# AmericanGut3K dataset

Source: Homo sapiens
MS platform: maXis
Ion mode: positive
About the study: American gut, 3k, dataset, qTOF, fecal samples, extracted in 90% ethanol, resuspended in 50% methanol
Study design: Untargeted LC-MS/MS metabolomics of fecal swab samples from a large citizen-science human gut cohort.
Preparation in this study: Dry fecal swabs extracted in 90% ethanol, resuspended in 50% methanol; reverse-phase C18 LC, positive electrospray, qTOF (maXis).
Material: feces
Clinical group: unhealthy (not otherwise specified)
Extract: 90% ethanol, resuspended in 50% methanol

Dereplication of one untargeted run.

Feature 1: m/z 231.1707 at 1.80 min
86.0967 [100] [C5H12N+ (C6H11NO3 lost)]
87.1050 [10]
118.0881 [8]
119.0880 [6]
131.0046 [7]
136.9471 [6]
166.0855 [8]
178.9935 [7]
184.0965 [7]
186.1756 [6]
192.9079 [7]
212.0936 [13]
214.0480 [8]
220.1320 [10]
231.1690 [33] [precursor]
Call: Ion C11H23N2O3+, likely [M+H]+ of C11H22N2O3; structure open. Likely class: Carboxylic acids and derivatives.
Ranked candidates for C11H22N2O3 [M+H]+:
Leucylvaline, CC(C)CC(N)C(=O)NC(C(=O)O)C(C)C 0.16
not listed 0.84

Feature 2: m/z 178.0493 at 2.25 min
80.0503 [2] [C5H6N+ (C4H2O3 lost)]
108.0450 [14] [C6H6NO+ (C3H2O2 lost)]
122.0598 [2] [C7H8NO+ (C2O2 lost)]
136.0392 [43] [C7H6NO2+ (C2H2O lost)]
150.0559 [5]
178.0486 [100] [precursor]
Call: Ion formula C9H8NO3+; adduct and structure open. Likely class: Benzene and substituted derivatives.

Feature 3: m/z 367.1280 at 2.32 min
85.0642 [4] [C5H9O+]
161.0696 [5] [C9H9N2O+]
173.1065 [4] [C11H13N2+ (C9H6O5 lost)]
181.0363 [5]
188.1551 [4]
189.0436 [7]
207.0548 [20] [C13H7N2O+ (C7H12O4 lost)]
207.0967 [5]
225.0660 [8] [C13H9N2O2+ (C7H10O3 lost)]
233.0699 [5] [C15H9N2O+ (C5H10O4 lost)]
238.0266 [4]
251.0787 [9]
252.0798 [5] [C19H10N+ (CH9NO5 lost)]
277.0940 [27] [C14H15NO5+•]
292.9168 [4]
321.1224 [100] [C19H17N2O3+ (CH2O2 lost)]
321.1807 [4]
322.1220 [8]
365.1773 [11]
Call: Tentative composition C20H19N2O5+.

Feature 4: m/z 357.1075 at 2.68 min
196.0369 [5]
265.0611 [8] [C15H9N2O3+ (C3H8O3 lost)]
277.0992 [9]
293.0911 [15] [C17H13N2O3+ (CH2O2 + H2O lost)]
321.0857 [66] [C18H13N2O4+ (2 H2O lost)]
322.0880 [16]
339.0968 [100] [C18H15N2O5+ (H2O lost)]
340.0968 [16]
357.1069 [81] [precursor]
Call: Ion C18H17N2O6+, likely [M+H]+ of C18H16N2O6; structure open.
Ranked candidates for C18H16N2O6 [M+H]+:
minocromil, CCCc1c2nc(C(=O)O)cc(NC)c2cc2c(=O)cc(C(=O)O)oc12 0.06
CC1(C)C=Cc2cc(-c3c(C(=O)O)c(N)[nH]c(=O)c3C(=O)O)ccc2O1 0.03
CCCCc1cc2c(=O)cc(C(=O)O)[nH]c2c2c(=O)cc(C(=O)O)[nH]c12 0.03
not listed 0.88

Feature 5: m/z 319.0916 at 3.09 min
171.0905 [4] [C11H11N2+ (C4H4O6 lost)]
185.0717 [2] [C11H9N2O+ (C4H6O5 lost)]
199.0851 [4] [C12H11N2O+ (C3H4O5 lost)]
211.0860 [7] [C13H11N2O+ (C2H4O5 lost)]
213.0631 [3]
227.0822 [6] [C13H11N2O2+ (C2H4O4 lost)]
239.0831 [4]
241.0618 [2] [C13H9N2O3+ (C2H6O3 lost)]
255.0754 [12] [C14H11N2O3+ (CH2O2 + H2O lost)]
273.0861 [2] [C14H13N2O4+ (CH2O2 lost)]
283.0699 [42] [C15H11N2O4+ (2 H2O lost)]
284.0729 [9]
301.0809 [46] [C15H13N2O5+ (H2O lost)]
302.0841 [6]
317.1503 [5]
319.0916 [100] [precursor]
Call: Ion C15H15N2O6+, likely [M+H]+ of C15H14N2O6; structure open.

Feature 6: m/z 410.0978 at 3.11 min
194.0864 [2]
260.0801 [2] [C16H10N3O+ (C4H6O6 lost)]
261.0797 [2]
264.0996 [2] [C17H14NO2+ (C3H2N2O5 lost)]
272.0832 [3]
273.0602 [3]
274.0944 [3]
275.0792 [2] [C17H11N2O2+ (C3H5NO5 lost)]
290.0842 [3]
293.0733 [2]
301.0624 [3]
302.0913 [3] [C18H12N3O2+ (C2H4O5 lost)]
318.0894 [5]
320.0653 [10] [C17H10N3O4+ (C3H6O3 lost)]
321.0635 [3]
346.0793 [3]
348.0867 [2]
374.0756 [38] [C20H12N3O5+ (2 H2O lost)]
375.0809 [9]
376.0763 [2]
392.0870 [47] [C20H14N3O6+ (H2O lost)]
393.0901 [7]
408.1618 [7]
410.0979 [100] [precursor]
Call: Ion C20H16N3O7+, likely [M+H]+ of C20H15N3O7; structure open.

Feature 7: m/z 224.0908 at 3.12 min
108.0449 [2] [C6H6NO+ (C5H8O3 lost)]
110.0597 [2]
136.0395 [29] [C7H6NO2+ (C4H8O2 lost)]
154.0491 [4] [C7H8NO3+ (C4H6O lost)]
206.0797 [42] [C11H12NO3+ (H2O lost)]
207.0854 [4]
224.0908 [100] [precursor]
Call: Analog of N-Acetyl Mesalazine (CC(=O)Nc1ccc(O)c(C(=O)O)c1); mass difference +28.0313, +C2H4. That gives C11H13NO4 ([M+H]+).

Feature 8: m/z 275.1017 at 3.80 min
122.0602 [6] [C7H8NO+ (C7H7NO3 lost)]
201.1029 [8] [C12H13N2O+ (C2H2O3 lost)]
229.0959 [15] [C13H13N2O2+ (CH2O2 lost)]
257.0909 [57] [C14H13N2O3+ (H2O lost)]
258.0953 [10]
275.1015 [100] [precursor]
Call: Ion C14H15N2O4+, likely [M+H]+ of C14H14N2O4; structure open. Likely class: Pyridines and derivatives.

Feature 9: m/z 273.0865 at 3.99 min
120.0433 [4] [C7H6NO+ (C7H7NO3 lost)]
128.0627 [3]
156.0761 [4]
171.0899 [3]
185.0714 [4] [C11H9N2O+ (C3H4O3 lost)]
195.1376 [3]
199.0829 [11]
227.0829 [9]
240.0504 [3]
255.0745 [63] [C14H11N2O3+ (H2O lost)]
256.0759 [9]
273.0862 [100] [precursor]
Call: Ion C14H13N2O4+, likely [M+H]+ of C14H12N2O4; structure open.
Ranked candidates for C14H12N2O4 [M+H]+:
2-amino-1,9-bis(hydroxymethyl)phenoxazin-3-one, Nc1c(CO)c2nc3c(CO)cccc3oc-2cc1=O 0.07
CC1=CN(O)C2C(=O)c3[nH]c(=O)cc(C)c3C(=O)C2=C1 0.04
not listed 0.89

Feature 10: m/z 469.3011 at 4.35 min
87.0406 [4]
89.0624 [28]
133.0848 [11] [C6H13O3+]
143.1053 [100] [C8H15O2+]
159.0941 [7]
159.1151 [4]
171.0440 [6] [C11H7O2+]
177.1157 [4]
187.0481 [4]
187.1384 [7]
205.0869 [6]
231.1544 [8]
248.1708 [5]
271.2094 [5]
320.0836 [5]
323.2007 [5]
334.2336 [4]
359.2456 [6]
365.1728 [5]
411.1464 [5]
412.2793 [5]
414.2909 [4]
445.1491 [4]
466.3595 [4]
467.2643 [5]
469.2976 [10] [precursor]
Call: Ion formula C22H45O10+; adduct and structure open.

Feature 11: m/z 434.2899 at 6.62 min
97.1027 [4]
98.9843 [3]
107.0850 [5] [C8H11+]
109.0999 [5] [C8H13+]
111.1178 [3]
123.1183 [6]
136.0392 [81] [C7H6NO2+]
137.0441 [6]
141.1274 [19] [C9H17O+]
154.0491 [16] [C7H8NO3+]
253.2518 [8] [C17H33O+ (C8H7NO4 lost)]
263.2375 [6] [C18H31O+ (C7H9NO4 lost)]
281.2429 [8]
299.2565 [47] [C18H35O3+ (C7H5NO2 lost)]
300.2604 [6]
416.2788 [40] [C25H38NO4+ (H2O lost)]
417.2841 [9]
434.2880 [100] [precursor]
Call: Ion formula C25H40NO5+; adduct and structure open. Likely class: Benzene and substituted derivatives.

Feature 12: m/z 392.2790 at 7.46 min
83.0883 [1]
85.1018 [1] [C6H13+]
89.0639 [1]
110.0605 [2] [C6H8NO+]
133.0815 [1]
136.0389 [16] [C7H6NO2+]
137.0419 [1]
138.0579 [1]
154.0494 [3] [C7H8NO3+]
220.0941 [1]
234.1119 [1] [C13H16NO3+ (C10H22O lost)]
239.2374 [1] [C16H31O+ (C7H7NO3 lost)]
348.2883 [1] [C22H38NO2+ (CO2 lost)]
374.2694 [5] [C23H36NO3+ (H2O lost)]
375.2696 [2]
390.2443 [1]
392.2789 [100] [precursor]
Call: Ion formula C23H38NO4+; adduct and structure open. Likely class: Benzene and substituted derivatives.

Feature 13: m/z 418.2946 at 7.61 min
81.0693 [1] [C6H9+]
83.0869 [2]
109.1004 [2] [C8H13+]
134.0240 [2] [C7H4NO2+]
136.0390 [17] [C7H6NO2+]
152.0335 [4] [C7H6NO3+]
154.0486 [6] [C7H8NO3+]
204.0663 [2] [C11H10NO3+]
232.0946 [2]
236.0894 [1]
246.1116 [2] [C14H16NO3+ (C11H24O lost)]
248.1258 [1]
250.1093 [1]
260.1245 [1]
264.1227 [1] [C14H18NO4+ (C11H22 lost)]
265.2507 [1] [C18H33O+ (C7H7NO3 lost)]
274.1422 [1] [C16H20NO3+ (C9H20O lost)]
278.1379 [2] [C15H20NO4+ (C10H20 lost)]
288.1606 [1] [C17H22NO3+ (C8H18O lost)]
292.1563 [2]
306.1678 [2] [C17H24NO4+ (C8H16 lost)]
320.1814 [1]
334.2035 [2]
348.2177 [1] [C20H30NO4+ (C5H10 lost)]
362.2380 [1]
400.2847 [4] [C25H38NO3+ (H2O lost)]
401.2848 [1]
418.2948 [100] [precursor]
Call: Ion formula C25H40NO4+; adduct and structure open. Likely class: Benzene and substituted derivatives.
